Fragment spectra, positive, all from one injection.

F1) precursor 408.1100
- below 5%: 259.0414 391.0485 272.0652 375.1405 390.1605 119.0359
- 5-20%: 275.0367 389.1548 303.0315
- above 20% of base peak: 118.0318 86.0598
Best ion formula, uncertain: C19H22NO7S+. (p = 0.83). RT 4.1 min.
Annotated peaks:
- 86.0598 C4H8NO+
- 118.0318 C4H8NOS+
- 259.0414 C14H11O3S+
- 275.0367 C14H11O4S+
- 303.0315 C15H11O5S+

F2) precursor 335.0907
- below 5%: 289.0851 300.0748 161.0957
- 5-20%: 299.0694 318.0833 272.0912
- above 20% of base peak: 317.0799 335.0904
Composition C20H15O5+; not identified further. (p = 1.00). RT 4.2 min.
Annotated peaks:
- 289.0851 C19H13O3+ loss of CH2O2
- 299.0694 C20H11O3+ loss of 2 H2O
- 317.0799 C20H13O4+ loss of H2O
- 335.0904 C20H15O5+ (precursor)

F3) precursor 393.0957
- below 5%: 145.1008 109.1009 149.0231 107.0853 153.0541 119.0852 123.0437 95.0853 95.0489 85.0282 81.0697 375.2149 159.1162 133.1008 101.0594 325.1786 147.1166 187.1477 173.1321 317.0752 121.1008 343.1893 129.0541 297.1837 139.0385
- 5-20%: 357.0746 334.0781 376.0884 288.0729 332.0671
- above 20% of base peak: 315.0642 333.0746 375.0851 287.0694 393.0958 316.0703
Composition C22H17O7+; not identified further. (p = 0.98). RT 4.9 min.
Annotated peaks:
- 123.0437 C7H7O2+
- 149.0231 C8H5O3+
- 153.0541 C8H9O3+
- 287.0694 C19H11O3+
- 315.0642 C20H11O4+ loss of C2H6O3
- 333.0746 C20H13O5+ loss of C2H4O2
- 357.0746 C22H13O5+ loss of 2 H2O
- 375.0851 C22H15O6+ loss of H2O
- 393.0958 C22H17O7+ (precursor)

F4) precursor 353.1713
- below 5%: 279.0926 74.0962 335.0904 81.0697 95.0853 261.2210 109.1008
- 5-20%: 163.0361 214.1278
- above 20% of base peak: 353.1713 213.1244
C20H26NaO4+; most likely C20H26O4 as [M+Na]+. No structure assigned. (p = 0.95). RT 5.0 min.
Annotated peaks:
- 163.0361 C7H8NaO3+
- 213.1244 C13H18NaO+
- 353.1713 C20H26NaO4+ (precursor)

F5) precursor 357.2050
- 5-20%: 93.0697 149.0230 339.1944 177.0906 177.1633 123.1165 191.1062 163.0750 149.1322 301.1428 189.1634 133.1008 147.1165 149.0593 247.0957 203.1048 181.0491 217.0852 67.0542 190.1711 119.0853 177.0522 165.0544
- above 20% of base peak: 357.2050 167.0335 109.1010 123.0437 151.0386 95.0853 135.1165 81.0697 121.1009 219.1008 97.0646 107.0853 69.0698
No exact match. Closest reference: 4-hydroxy-3-[(2E,6E)-4-hydroxy-3,7,11-trimethyldodeca-2,6,10-trienyl]benzoic acid, CC(C)=CCCC(C)=CCC(O)C(C)=CCc1cc(C(=O)O)ccc1O ([M+H-H2O]+ 341.2111), shifted by +15.9949 (+O). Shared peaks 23, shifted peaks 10. That gives C22H29O4+. The scaffold is a hypothesis. RT 5.1 min.
Annotated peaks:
- 67.0542 C5H7+
- 69.0698 C5H9+
- 81.0697 C6H9+
- 93.0697 C7H9+
- 95.0853 C7H11+
- 97.0646 C6H9O+
- 107.0853 C8H11+
- 109.1010 C8H13+
- 119.0853 C9H11+
- 123.1165 C9H15+
- 133.1008 C10H13+
- 135.1165 C10H15+
- 147.1165 C11H15+
- 149.0593 C9H9O2+
- 149.1322 C11H17+
- 151.0386 C8H7O3+
- 163.0750 C10H11O2+
- 165.0544 C9H9O3+
- 167.0335 C8H7O4+
- 177.0906 C11H13O2+
- 177.1633 C13H21+
- 181.0491 C9H9O4+
- 189.1634 C14H21+
- 190.1711 C14H22+•
- 191.1062 C12H15O2+
- 217.0852 C13H13O3+
- 247.0957 C14H15O4+
- 301.1428 C18H21O4+ loss of C4H8
- 357.2050 C22H29O4+ (precursor)

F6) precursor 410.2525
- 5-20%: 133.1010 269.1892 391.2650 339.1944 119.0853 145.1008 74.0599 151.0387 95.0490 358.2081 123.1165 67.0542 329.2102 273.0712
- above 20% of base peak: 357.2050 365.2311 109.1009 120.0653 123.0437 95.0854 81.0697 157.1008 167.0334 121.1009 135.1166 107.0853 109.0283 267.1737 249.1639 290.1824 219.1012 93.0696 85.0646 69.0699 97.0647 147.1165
Composition C22H36NO6+; not identified further. Class: Prenol lipids. (p = 0.97). RT 5.1 min.
Annotated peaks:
- 67.0542 C5H7+
- 69.0699 C5H9+
- 81.0697 C6H9+
- 85.0646 C5H9O+
- 93.0696 C7H9+
- 95.0490 C6H7O+
- 95.0854 C7H11+
- 97.0647 C6H9O+
- 107.0853 C8H11+
- 109.0283 C6H5O2+
- 109.1009 C8H13+
- 119.0853 C9H11+
- 123.0437 C7H7O2+
- 123.1165 C9H15+
- 133.1010 C10H13+
- 135.1166 C10H15+
- 145.1008 C11H13+
- 147.1165 C11H15+
- 151.0387 C8H7O3+
- 157.1008 C12H13+
- 167.0334 C8H7O4+
- 219.1012 C13H15O3+
- 249.1639 C19H21+
- 267.1737 C19H23O+
- 269.1892 C19H25O+
- 329.2102 C21H29O3+ loss of CH7NO3
- 339.1944 C22H27O3+ loss of H9NO3
- 357.2050 C22H29O4+ loss of 2 H2O + NH3
- 365.2311 C21H33O5+ loss of CH3NO

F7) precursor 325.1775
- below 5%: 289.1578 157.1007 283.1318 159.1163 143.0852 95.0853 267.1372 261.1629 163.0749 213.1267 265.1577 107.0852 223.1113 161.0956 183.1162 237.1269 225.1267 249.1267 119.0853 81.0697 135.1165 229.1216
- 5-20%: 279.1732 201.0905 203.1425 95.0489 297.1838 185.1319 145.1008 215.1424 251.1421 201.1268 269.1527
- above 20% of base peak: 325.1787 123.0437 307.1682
Composition C21H25O3+; not identified further. (p = 0.95). RT 5.3 min.
Annotated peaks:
- 81.0697 C6H9+
- 95.0489 C6H7O+
- 95.0853 C7H11+
- 107.0852 C8H11+
- 119.0853 C9H11+
- 123.0437 C7H7O2+
- 135.1165 C10H15+
- 143.0852 C11H11+
- 145.1008 C11H13+
- 157.1007 C12H13+
- 159.1163 C12H15+
- 161.0956 C11H13O+
- 163.0749 C10H11O2+
- 183.1162 C14H15+
- 185.1319 C14H17+
- 201.0905 C13H13O2+
- 201.1268 C14H17O+
- 203.1425 C14H19O+
- 213.1267 C15H17O+
- 215.1424 C15H19O+
- 223.1113 C16H15O+
- 225.1267 C16H17O+
- 229.1216 C15H17O2+ loss of C6H8O
- 237.1269 C17H17O+ loss of C4H8O2
- 249.1267 C18H17O+ loss of C3H8O2
- 251.1421 C18H19O+ loss of C3H6O2
- 261.1629 C20H21+ loss of CH2O2 + H2O
- 265.1577 C19H21O+ loss of C2H4O2
- 267.1372 C18H19O2+ loss of C3H6O
- 269.1527 C18H21O2+ loss of C3H4O
- 279.1732 C20H23O+ loss of CH2O2
- 283.1318 C18H19O3+ loss of C3H6
- 289.1578 C21H21O+ loss of 2 H2O
- 297.1838 C20H25O2+ loss of CO
- 307.1682 C21H23O2+ loss of H2O
- 325.1787 C21H25O3+ (precursor)

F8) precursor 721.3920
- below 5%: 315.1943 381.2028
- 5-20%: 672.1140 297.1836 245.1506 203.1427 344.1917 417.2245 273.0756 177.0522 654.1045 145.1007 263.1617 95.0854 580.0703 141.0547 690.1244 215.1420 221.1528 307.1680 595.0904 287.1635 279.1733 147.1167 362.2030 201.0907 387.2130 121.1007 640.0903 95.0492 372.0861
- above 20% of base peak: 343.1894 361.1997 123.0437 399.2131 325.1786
Composition C42H57O10+; not identified further. (p = 0.99). RT 5.4 min.
Annotated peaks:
- 95.0492 C6H7O+
- 95.0854 C7H11+
- 123.0437 C7H7O2+
- 141.0547 C7H9O3+
- 145.1007 C11H13+
- 147.1167 C11H15+
- 201.0907 C13H13O2+
- 203.1427 C14H19O+
- 215.1420 C15H19O+
- 221.1528 C14H21O2+
- 273.0756 C15H13O5+
- 279.1733 C20H23O+
- 287.1635 C18H23O3+
- 297.1836 C20H25O2+
- 307.1680 C21H23O2+
- 315.1943 C20H27O3+
- 325.1786 C21H25O3+
- 343.1894 C21H27O4+
- 361.1997 C21H29O5+

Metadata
Organism or sample type: Alternaria
MS platform: Q Exactive
Study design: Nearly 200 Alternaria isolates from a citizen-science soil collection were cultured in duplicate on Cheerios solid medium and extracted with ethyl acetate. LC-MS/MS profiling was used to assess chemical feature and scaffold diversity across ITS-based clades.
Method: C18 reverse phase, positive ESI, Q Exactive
Extract: ethyl acetate
Material: fungal culture extract
Time: 3 weeks
Data set: Chemical and Genetic Fungal Diversity
Repository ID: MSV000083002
